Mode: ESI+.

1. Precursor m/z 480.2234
m/z 85.0292 intensiteit 0.17 (C4H5O2+)
m/z 97.0290 intensiteit 0.07 (C5H5O2+)
m/z 107.0497 intensiteit 0.08 (C7H7O+)
m/z 121.0651 intensiteit 0.29 (C8H9O+)
m/z 123.0445 intensiteit 0.25 (C7H7O2+)
m/z 137.0599 intensiteit 0.11 (C8H9O2+)
m/z 145.0653 intensiteit 0.23 (C10H9O+)
m/z 149.0600 intensiteit 0.55 (C9H9O2+)
m/z 173.0964 intensiteit 0.34 (C12H13O+)
m/z 283.1331 intensiteit 1.00 (C18H19O3+)
Which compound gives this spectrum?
Likely formula C24H30O9 ([M+NH4]+, ion C24H34NO9+). Estimated probability 0.99. Energy setting: 27.5.

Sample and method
Source given for the study: Bergenia purpurascens
Acquired on: Q Exactive
Project: Reference metabolome of Bergenia purpurascens, several tissues, redundant spectra removed
